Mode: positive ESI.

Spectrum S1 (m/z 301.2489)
86.0966 (293) <C5H12N+>
87.0806 (46) <C5H11O+>
88.1122 (96) <C5H14N+>
104.1071 (42) <C5H14NO+>
111.0441 (46) <C6H7O2+>
128.0707 (59) <C6H10NO2+>
168.1385 (93) <C10H18NO+>
170.1541 (519) <C10H20NO+>
186.1491 (79) <C10H20NO2+>
196.1334 (294)
198.1490 (999) <C11H20NO2+>
214.1440 (532) <C11H20NO3+ (loss of C5H13N)>
283.2383 (51) <C16H31N2O2+ (loss of H2O)>
301.2489 (614) <precursor>
Likely formula C16H32N2O3 ([M+H]+, ion C16H33N2O3+). Class: Fatty Acyls. Estimated probability 0.99. Eluted at 342 s.
Possible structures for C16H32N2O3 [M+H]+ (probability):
- CCCCCNC(=O)CCCCC(=O)NCCCCCO (in silico): 18%
- something else: 82%

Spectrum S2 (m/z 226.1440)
79.0545 (36)
95.0494 (100) <C6H7O+>
96.0809 (809) <C6H10N+>
114.0915 (66) <C6H12NO+>
143.9969 (28)
149.0599 (143) <C9H9O2+ (loss of C3H11NO)>
161.9697 (54)
162.0074 (37)
163.1120 (29)
190.1218 (86)
191.1068 (161) <C12H15O2+ (loss of H2O + NH3)>
208.1333 (999) <C12H18NO2+ (loss of H2O)>
209.1170 (30)
226.1428 (165) <precursor>
Ion formula C12H20NO3+; adduct and structure open. May be an in-source fragment. Estimated probability 1.00. Eluted at 344 s.

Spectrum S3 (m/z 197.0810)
91.0543 (999) <C7H7+>
93.0699 (48) <C7H9+>
95.0492 (47) <C6H7O+>
109.0649 (44) <C7H9O+ (loss of C3H4O3)>
119.0492 (100) <C8H7O+ (loss of C2H6O3)>
137.0598 (76) <C8H9O2+ (loss of C2H4O2)>
147.0441 (184) <C9H7O2+ (loss of CH6O2)>
151.0755 (161) <C9H11O2+ (loss of CH2O2)>
Ion formula C10H13O4+; adduct and structure open. Estimated probability 1.00. Eluted at 345 s.

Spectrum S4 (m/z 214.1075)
91.0543 (999) <C7H7+>
93.0700 (53) <C7H9+>
95.0492 (33)
109.0649 (34)
119.0492 (59) <C8H7O+ (loss of C2H9NO3)>
137.0598 (198) <C8H9O2+ (loss of C2H7NO2)>
147.0441 (271) <C9H7O2+ (loss of CH9NO2)>
151.0755 (962) <C9H11O2+ (loss of CH5NO2)>
165.0547 (39)
197.0809 (158) <C10H13O4+ (loss of NH3)>
Ion formula C10H16NO4+; adduct and structure open. Estimated probability 1.00. Eluted at 345 s.

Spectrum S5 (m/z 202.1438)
79.0545 (62) <C6H7+>
83.0857 (88) <C6H11+>
93.0700 (46) <C7H9+>
97.1013 (285) <C7H13+>
107.0856 (272) <C8H11+ (loss of C2H9NO3)>
111.0805 (37)
124.1122 (83) <C8H14N+ (loss of C2H6O3)>
125.0962 (425) <C8H13O+ (loss of C2H7NO2)>
135.0805 (226) <C9H11O+ (loss of CH9NO2)>
142.1227 (120) <C8H16NO+ (loss of C2H4O2)>
152.1071 (115) <C9H14NO+ (loss of CH6O2)>
153.0911 (226) <C9H13O2+ (loss of CH7NO)>
170.1177 (999) <C9H16NO2+ (loss of CH4O)>
184.0756 (56)
Ion formula C10H20NO3+; adduct and structure open. Estimated probability 1.00. Eluted at 345 s.

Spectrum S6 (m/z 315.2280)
85.0650 (44) <C5H9O+>
88.1123 (98) <C5H14N+>
100.0758 (965) <C5H10NO+>
101.0599 (80) <C5H9O2+>
114.0915 (253) <C6H12NO+>
118.0864 (42) <C5H12NO2+>
170.1180 (37)
170.1541 (512) <C10H20NO+>
192.1020 (37)
198.1490 (999) <C11H20NO2+>
200.1284 (30)
214.1441 (50) <C11H20NO3+>
228.1233 (77) <C11H18NO4+ (loss of C5H13N)>
315.2285 (474) <precursor>
Likely formula C16H30N2O4 ([M+H]+, ion C16H31N2O4+). Estimated probability 0.98. Eluted at 347 s.
Possible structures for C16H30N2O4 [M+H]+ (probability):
- CCCCCNC(=O)CCCCC(=O)NCCCCC(=O)O (in silico): 11%
- something else: 89%

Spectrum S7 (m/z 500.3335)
100.1121 (163) <C6H14N+>
114.0915 (999) <C6H12NO+>
128.0708 (95) <C6H10NO2+>
182.1541 (202) <C11H20NO+>
209.1653 (90) <C12H21N2O+>
210.1491 (921) <C12H20NO2+>
228.1599 (162) <C12H22NO3+>
242.1755 (220) <C13H24NO3+>
259.2019 (209) <C13H27N2O3+>
337.2126 (237) <C18H29N2O4+>
369.2390 (271) <C19H33N2O5+>
468.3070 (122) <C24H42N3O6+ (loss of CH4O)>
482.3225 (80) <C25H44N3O6+ (loss of H2O)>
500.3334 (643) <precursor>
Likely formula C25H45N3O7 ([M+H]+, ion C25H46N3O7+). Class: Fatty Acyls. Estimated probability 0.99. Eluted at 347 s.

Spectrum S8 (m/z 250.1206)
85.0649 (30)
105.0467 (39)
111.0441 (56) <C6H7O2+>
115.0755 (28)
122.0732 (116) <C5H13ClN+>
129.0546 (23)
143.0704 (75) <C7H11O3+>
161.0810 (93)
186.1046 (30)
204.1152 (824) <C10H19ClNO+ (loss of CH2O2)>
232.1102 (999) <C11H19ClNO2+ (loss of H2O)>
250.1218 (59) <precursor>
Likely formula C11H20ClNO3 ([M+H]+, ion C11H21ClNO3+). Estimated probability 0.96. Eluted at 349 s.
Possible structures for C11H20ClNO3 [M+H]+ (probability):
- O=C(O)CCCCC(=O)NCCCCCCl (in silico): 21%
- something else: 79%

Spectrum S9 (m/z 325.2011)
98.0966 (465)
107.0856 (343) <C8H11+>
147.0808 (279) <C10H11O+>
165.0914 (430) <C10H13O2+>
181.1225 (394) <C11H17O2+>
187.1124 (442)
203.1430 (476) <C14H19O+>
205.1226 (999) <C13H17O2+>
233.1175 (731)
249.1495 (427) <C15H21O3+ (loss of C3H8O2)>
251.1279 (696) <C14H19O4+ (loss of C4H10O)>
307.1541 (387)
308.1865 (292)
325.2012 (429) <precursor>
Ion formula C18H29O5+; adduct and structure open. Estimated probability 0.99. Eluted at 349 s.

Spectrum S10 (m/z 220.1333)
98.0966 (259) <C6H12N+>
107.0492 (999) <C7H7O+>
114.0915 (730) <C6H12NO+>
126.0914 (887) <C7H12NO+ (loss of C6H6O)>
220.1330 (176) <precursor>
Likely formula C13H17NO2 ([M+H]+, ion C13H18NO2+). Estimated probability 0.97. Eluted at 349 s.

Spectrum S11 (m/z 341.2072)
83.0857 (225) <C6H11+>
100.0394 (670) <C4H6NO2+>
111.0441 (120) <C6H7O2+>
114.0914 (135) <C6H12NO+>
128.0707 (66) <C6H10NO2+>
182.1177 (859) <C10H16NO2+>
196.9823 (70)
198.1493 (63) <C11H20NO2+>
199.1439 (262) <C10H19N2O2+>
281.1861 (279) <C15H25N2O3+ (loss of C2H4O2)>
296.0508 (369)
309.1811 (999) <C16H25N2O4+ (loss of CH4O)>
324.0458 (572)
341.2083 (261) <precursor>
Ion formula C17H29N2O5+; adduct and structure open. Estimated probability 0.97. Eluted at 352 s.

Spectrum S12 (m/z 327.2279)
85.0650 (37)
88.1122 (76) <C5H14N+>
95.0492 (51) <C6H7O+>
112.0758 (160) <C6H10NO+>
130.0864 (31)
140.0707 (35)
170.1541 (468) <C10H20NO+>
194.1176 (41) <C11H16NO2+>
198.1490 (999) <C11H20NO2+>
212.1281 (38)
222.1127 (116)
240.1233 (467) <C12H18NO4+ (loss of C5H13N)>
309.2177 (35)
327.2285 (487) <precursor>
Ion formula C17H31N2O4+; adduct and structure open. Estimated probability 0.99. Eluted at 353 s.

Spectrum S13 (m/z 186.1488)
79.0544 (42) <C6H7+>
81.0700 (56) <C6H9+>
91.0543 (250) <C7H7+ (loss of C3H13NO2)>
93.0699 (225) <C7H9+ (loss of C3H11NO2)>
95.0855 (772) <C7H11+ (loss of C3H9NO2)>
100.0757 (49) <C5H10NO+ (loss of C5H10O)>
109.1012 (840) <C8H13+ (loss of C2H7NO2)>
112.1120 (63) <C7H14N+ (loss of C3H6O2)>
119.0855 (555) <C9H11+ (loss of CH9NO2)>
134.0964 (146) <C9H12N+ (loss of CH8O2)>
136.1121 (93) <C9H14N+ (loss of CH6O2)>
137.0960 (999) <C9H13O+ (loss of CH7NO)>
154.1226 (362) <C9H16NO+ (loss of CH4O)>
186.1488 (981) <precursor>
Ion formula C10H20NO2+; adduct and structure open. Estimated probability 1.00. Eluted at 353 s.

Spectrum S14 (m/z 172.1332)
81.0700 (47) <C6H9+ (loss of C3H9NO2)>
83.0856 (43) <C6H11+ (loss of C3H7NO2)>
91.0542 (32)
93.0699 (25)
95.0855 (70) <C7H11+ (loss of C2H7NO2)>
109.1012 (999) <C8H13+ (loss of CH5NO2)>
111.0803 (40) <C7H11O+ (loss of C2H7NO)>
119.0855 (87) <C9H11+ (loss of 2 H2O + NH3)>
137.0960 (65) <C9H13O+ (loss of H2O + NH3)>
155.1066 (197) <C9H15O2+ (loss of NH3)>
172.1332 (29) <precursor>
Likely formula C9H14O2 ([M+NH4]+, ion C9H18NO2+). Estimated probability 0.83. Eluted at 353 s.

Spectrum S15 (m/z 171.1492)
89.0710 (74) <C3H9N2O+ (loss of C6H10)>
91.0544 (26)
93.0699 (26)
95.0857 (34)
100.1121 (46) <C6H14N+ (loss of C3H5NO)>
109.1013 (194) <C8H13+ (loss of CH6N2O)>
111.1168 (24)
119.0856 (42)
136.1121 (35)
137.0962 (60)
154.1227 (999) <C9H16NO+ (loss of NH3)>
171.1489 (224) <precursor>
Likely formula C9H18N2O ([M+H]+, ion C9H19N2O+). Estimated probability 0.73. Eluted at 354 s.
Possible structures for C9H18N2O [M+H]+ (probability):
- 2-[1-(aminomethyl)cyclohexyl]acetamide, NCC1(CC(N)=O)CCCCC1: 18%
- 7-(3-aminopropyl)azepan-2-one, NCCCC1CCCCC(=O)N1: 3%
- something else: 79%

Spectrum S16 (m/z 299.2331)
84.0810 (230) <C5H10N+>
85.0649 (231) <C5H9O+>
88.1122 (47) <C5H14N+>
100.0758 (30)
128.0708 (23)
170.1541 (327) <C10H20NO+>
184.1333 (47) <C10H18NO2+>
198.1490 (999) <C11H20NO2+>
212.1283 (185) <C11H18NO3+ (loss of C5H13N)>
299.2333 (63) <precursor>
Likely formula C16H30N2O3 ([M+H]+, ion C16H31N2O3+). Estimated probability 0.92. Eluted at 355 s.

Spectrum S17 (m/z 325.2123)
96.0445 (517) <C5H6NO+>
98.0966 (94) <C6H12N+>
110.0602 (72) <C6H8NO+>
111.0441 (40)
121.0649 (51) <C8H9O+>
166.1228 (999) <C10H16NO+>
180.1384 (52) <C11H18NO+>
183.1492 (180) <C10H19N2O+>
226.1312 (37)
272.1363 (51)
290.1460 (38)
293.1861 (616) <C16H25N2O3+ (loss of CH4O)>
308.1570 (34)
325.2115 (275) <precursor>
Ion formula C17H29N2O4+; adduct and structure open. Estimated probability 0.98. Eluted at 358 s.

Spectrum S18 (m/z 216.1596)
85.0650 (52) <C5H9O+>
88.1122 (95) <C5H14N+>
121.0649 (62) <C8H9O+ (loss of C3H13NO2)>
135.1170 (62) <C10H15+ (loss of CH7NO3)>
141.0911 (39)
149.0598 (62)
152.1435 (56) <C10H18N+ (loss of CH2O2 + H2O)>
153.1278 (35)
163.1118 (38)
170.1541 (878) <C10H20NO+ (loss of CH2O2)>
180.1384 (35)
181.0864 (48)
181.1225 (113) <C11H17O2+ (loss of H2O + NH3)>
198.1490 (999) <C11H20NO2+ (loss of H2O)>
Likely formula C11H21NO3 ([M+H]+, ion C11H22NO3+). Class: Fatty Acyls. Estimated probability 0.97. Eluted at 359 s.
Possible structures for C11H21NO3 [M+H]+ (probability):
- 6-oxo-6-(pentylamino)hexanoic acid, CCCCCNC(=O)CCCCC(=O)O: 39%
- 6-(3-methylbutylamino)-6-oxohexanoic acid, CC(C)CCNC(=O)CCCCC(=O)O: 19%
- 6-(2-methylbutylamino)-6-oxohexanoic acid, CCC(C)CNC(=O)CCCCC(=O)O: 9%
- something else: 33%

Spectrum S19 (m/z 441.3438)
100.1121 (248) <C6H14N+>
128.0707 (177) <C6H10NO2+>
170.1542 (506) <C10H20NO+>
182.1541 (234) <C11H20NO+>
198.1490 (982) <C11H20NO2+>
209.1651 (205) <C12H21N2O+>
210.1491 (999) <C12H20NO2+>
244.2023 (322) <C12H26N3O2+>
297.2540 (221) <C17H33N2O2+>
314.2804 (255) <C17H36N3O2+>
337.2128 (284)
354.2395 (156) <C18H32N3O4+ (loss of C5H13N)>
424.3175 (495) <C23H42N3O4+ (loss of NH3)>
441.3439 (874) <precursor>
Likely formula C23H44N4O4 ([M+H]+, ion C23H45N4O4+). Estimated probability 0.98. Eluted at 360 s.

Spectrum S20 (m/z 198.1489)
79.0544 (103) <C6H7+>
91.0543 (97) <C7H7+>
93.0700 (106) <C7H9+>
107.0857 (150) <C8H11+ (loss of C3H9NO2)>
124.0841 (112)
135.1169 (400) <C10H15+ (loss of CH5NO2)>
152.1435 (136) <C10H18N+ (loss of CH2O2)>
153.1276 (106) <C10H17O+ (loss of CH3NO)>
163.1125 (95) <C11H15O+ (loss of H2O + NH3)>
166.0951 (99)
170.1541 (999) <C10H20NO+ (loss of CO)>
180.1382 (126) <C11H18NO+ (loss of H2O)>
181.1222 (93) <C11H17O2+ (loss of NH3)>
198.1491 (585) <precursor>
Ion formula C11H20NO2+; adduct and structure open. May be an in-source fragment. Estimated probability 0.99. Eluted at 360 s.

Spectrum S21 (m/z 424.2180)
111.0442 (80) <C6H7O2+>
129.0547 (36)
155.0704 (293) <C8H11O3+>
173.0811 (999) <C8H13O4+>
196.1334 (41) <C11H18NO2+>
217.1072 (191) <C10H17O5+>
261.1337 (160) <C12H21O6+>
323.1975 (40)
340.2227 (32)
343.1546 (29)
345.1549 (37)
371.1460 (24)
389.1844 (161)
407.1689 (42)
Likely formula C18H30O10 ([M+NH4]+, ion C18H34NO10+). Estimated probability 0.99. Eluted at 360 s.
Possible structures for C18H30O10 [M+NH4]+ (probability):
- O=C(O)CCCCC(=O)OCCOCCOCCOC(=O)CCCCC(=O)O: 30%
- O=C(CCCCC(=O)OCCOC(=O)CCCCC(=O)OCCO)OCCO: 5%
- O=C(O)CCCCC(=O)OCCOCCOC(=O)CCCCC(=O)OCCO (in silico): 3%
- something else: 62%

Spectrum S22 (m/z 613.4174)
100.1122 (168) <C6H14N+>
111.0441 (75) <C6H7O2+>
128.0707 (105) <C6H10NO2+>
182.1541 (229) <C11H20NO+>
209.1652 (142) <C12H21N2O+>
210.1490 (999) <C12H20NO2+>
228.1597 (191) <C12H22NO3+>
242.1752 (104) <C13H24NO3+>
259.2018 (68) <C13H27N2O3+>
336.2281 (65) <C18H30N3O3+>
337.2123 (223) <C18H29N2O4+>
369.2377 (74) <C19H33N2O5+>
595.4077 (175) <C31H55N4O7+ (loss of H2O)>
613.4186 (419) <precursor>
Likely formula C31H56N4O8 ([M+H]+, ion C31H57N4O8+). Estimated probability 0.91. Eluted at 361 s.

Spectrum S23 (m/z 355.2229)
100.1120 (144) <C6H14N+>
111.0441 (107) <C6H7O2+>
114.0914 (131) <C6H12NO+>
128.0705 (220) <C6H10NO2+>
182.1539 (252) <C11H20NO+>
210.1490 (999) <C12H20NO2+>
228.1593 (128) <C12H22NO3+>
237.1058 (557)
241.0643 (218)
320.1574 (114)
337.1596 (417)
337.2120 (485) <C18H29N2O4+ (loss of H2O)>
338.1659 (118)
355.2193 (172) <precursor>
Ion formula C18H31N2O5+; adduct and structure open. Estimated probability 0.99. Eluted at 362 s.
Possible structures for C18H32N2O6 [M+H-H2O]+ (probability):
- O=C(O)CCCCC(=O)NCCCCCCNC(=O)CCCCC(=O)O: 18%
- something else: 82%

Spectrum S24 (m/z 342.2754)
83.0857 (203) <C6H11+>
88.1122 (93) <C5H14N+>
100.1121 (72) <C6H14N+>
128.1071 (572) <C7H14NO+>
145.1337 (110) <C7H17N2O+>
170.1541 (478) <C10H20NO+>
198.1490 (999) <C11H20NO2+>
226.1918 (39)
227.1756 (54) <C12H23N2O2+>
254.1866 (41) <C13H24N3O2+ (loss of C5H12O)>
255.1705 (511) <C13H23N2O3+ (loss of C5H13N)>
314.2804 (110) <C17H36N3O2+ (loss of CO)>
324.2645 (85) <C18H34N3O2+ (loss of H2O)>
342.2756 (692) <precursor>
Ion formula C18H36N3O3+; adduct and structure open. Estimated probability 0.99. Eluted at 364 s.

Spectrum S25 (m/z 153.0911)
79.0545 (528) <C6H7+ (loss of C3H6O2)>
81.0701 (284) <C6H9+ (loss of C3H4O2)>
85.0650 (206) <C5H9O+ (loss of C4H4O)>
91.0543 (207) <C7H7+ (loss of C2H6O2)>
93.0700 (939) <C7H9+ (loss of C2H4O2)>
95.0492 (129) <C6H7O+ (loss of C3H6O)>
97.0649 (152) <C6H9O+ (loss of C3H4O)>
107.0856 (820) <C8H11+ (loss of CH2O2)>
109.0649 (909) <C7H9O+ (loss of C2H4O)>
111.0805 (282) <C7H11O+ (loss of C2H2O)>
117.0699 (245) <C9H9+ (loss of 2 H2O)>
127.0754 (152) <C7H11O2+ (loss of C2H2)>
135.0805 (664) <C9H11O+ (loss of H2O)>
153.0911 (999) <precursor>
Ion formula C9H13O2+; adduct and structure open. Estimated probability 1.00. Eluted at 364 s.

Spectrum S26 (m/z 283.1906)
99.0442 (267) <C5H7O2+>
121.1014 (286) <C9H13+>
145.1013 (247) <C11H13+>
163.0758 (269)
187.1484 (522) <C14H19+ (loss of C2H8O4)>
205.1233 (240) <C13H17O2+ (loss of C3H10O2)>
205.1590 (767) <C14H21O+ (loss of C2H6O3)>
223.0967 (707)
223.1317 (237)
247.1334 (242)
247.1694 (999) <C16H23O2+ (loss of 2 H2O)>
265.1439 (431)
265.1802 (902) <C16H25O3+ (loss of H2O)>
283.1899 (333) <precursor>
Likely formula C16H26O4 ([M+H]+, ion C16H27O4+). Estimated probability 0.93. Eluted at 365 s.

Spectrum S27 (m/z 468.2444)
83.0493 (55) <C5H7O+>
101.0599 (37)
111.0442 (202) <C6H7O2+>
129.0549 (54) <C6H9O3+>
155.0704 (653) <C8H11O3+>
173.0810 (747) <C8H13O4+>
199.0965 (58) <C10H15O4+>
217.1073 (999) <C10H17O5+>
261.1338 (124) <C12H21O6+>
323.1683 (31)
345.1557 (43)
387.1852 (26)
389.1815 (81) <C18H29O9+ (loss of C2H9NO2)>
433.2078 (379) <C20H33O10+ (loss of H2O + NH3)>
Likely formula C20H34O11 ([M+NH4]+, ion C20H38NO11+). Estimated probability 0.96. Eluted at 365 s.
Possible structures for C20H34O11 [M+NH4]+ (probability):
- O=C(O)CCCCC(=O)OCCOCCOCCOCCOC(=O)CCCCC(=O)O: 7%
- O=C(CCCCC(=O)OCCOCCOC(=O)CCCCC(=O)OCCO)OCCO (in silico): 5%
- something else: 88%

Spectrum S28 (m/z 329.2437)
100.0758 (81) <C5H10NO+>
100.1122 (977) <C6H14N+>
111.0442 (88) <C6H7O2+>
114.0915 (109) <C6H12NO+>
170.1541 (999) <C10H20NO+>
182.1541 (81) <C11H20NO+>
187.1807 (280) <C10H23N2O+>
210.1491 (513) <C12H20NO2+>
227.1756 (112) <C12H23N2O2+>
228.1597 (326) <C12H22NO3+>
242.1752 (69) <C13H24NO3+ (loss of C4H9NO)>
259.2020 (166) <C13H27N2O3+ (loss of C4H6O)>
297.2176 (761) <C16H29N2O3+ (loss of CH4O)>
329.2439 (498) <precursor>
Likely formula C17H32N2O4 ([M+H]+, ion C17H33N2O4+). Estimated probability 0.99. Eluted at 365 s.

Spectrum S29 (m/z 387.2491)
96.0808 (377) <C6H10N+>
100.0758 (999) <C5H10NO+>
114.0915 (851) <C6H12NO+>
115.0753 (364) <C6H11O2+>
129.0912 (340) <C7H13O2+>
192.1021 (639) <C11H14NO2+>
198.1493 (337) <C11H20NO2+>
206.1179 (401) <C12H16NO2+>
210.1129 (320) <C11H16NO3+>
224.1286 (558) <C12H18NO3+>
242.1391 (612) <C12H20NO4+>
256.1542 (602) <C13H22NO4+>
342.2752 (306)
387.2497 (808) <precursor>
Likely formula C19H34N2O6 ([M+H]+, ion C19H35N2O6+). Estimated probability 0.98. Eluted at 366 s.

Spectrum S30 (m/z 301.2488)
85.0650 (48) <C5H9O+>
86.0965 (49) <C5H12N+>
88.1123 (61) <C5H14N+>
111.0442 (73) <C6H7O2+>
128.0707 (214) <C6H10NO2+>
168.1384 (99) <C10H18NO+>
170.1541 (426) <C10H20NO+>
196.1333 (611)
198.1490 (999) <C11H20NO2+>
214.1438 (268) <C11H20NO3+ (loss of C5H13N)>
248.1366 (53)
266.1478 (89)
283.2384 (479) <C16H31N2O2+ (loss of H2O)>
301.2491 (460) <precursor>
Likely formula C16H32N2O3 ([M+H]+, ion C16H33N2O3+). Estimated probability 0.99. Eluted at 367 s.

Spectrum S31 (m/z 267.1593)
107.0856 (290) <C8H11+>
119.0853 (130) <C9H11+>
121.1013 (152) <C9H13+>
147.0805 (123) <C10H11O+>
165.0912 (537) <C10H13O2+>
175.1484 (284) <C13H19+ (loss of C2H4O4)>
177.1637 (142) <C13H21+ (loss of C2H2O4)>
193.0859 (115) <C11H13O3+ (loss of C4H10O)>
203.1433 (999) <C14H19O+ (loss of CH2O2 + H2O)>
221.1537 (390) <C14H21O2+ (loss of CH2O2)>
231.1381 (255) <C15H19O2+ (loss of 2 H2O)>
249.1106 (126)
249.1488 (692) <C15H21O3+ (loss of H2O)>
267.1590 (422) <precursor>
Ion formula C15H23O4+; adduct and structure open. Class: Prenol lipids. Estimated probability 1.00. Eluted at 367 s.

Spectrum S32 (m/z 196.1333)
79.0545 (28)
93.0701 (63) <C7H9+>
95.0857 (61) <C7H11+>
121.1013 (89) <C9H13+ (loss of C2H5NO2)>
122.0966 (18)
126.9722 (20)
131.9511 (22)
149.9619 (35)
150.0912 (68) <C9H12NO+ (loss of C2H6O)>
150.1283 (22)
164.1073 (164) <C10H14NO+ (loss of CH4O)>
172.9776 (37)
178.1229 (854) <C11H16NO+ (loss of H2O)>
196.1334 (999) <precursor>
Ion formula C11H18NO2+; adduct and structure open. Estimated probability 1.00. Eluted at 369 s.

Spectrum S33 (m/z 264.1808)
113.0598 (999) <C6H9O2+>
117.0911 (59) <C6H13O2+>
131.0704 (141) <C6H11O3+>
189.1123 (28)
246.1124 (21)
247.1543 (104) <C12H23O5+ (loss of NH3)>
Likely formula C12H22O5 ([M+NH4]+, ion C12H26NO5+). Estimated probability 0.96. Eluted at 374 s.

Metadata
Source given for the study: environmental samples
Mass spectrometer: Q Exactive
Study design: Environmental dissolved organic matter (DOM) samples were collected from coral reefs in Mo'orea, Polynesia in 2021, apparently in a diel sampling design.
This injection: setting: coral reef; material: reef water dissolved organic matter
Dataset: Moorea2021 Diel PearlJam Recharge
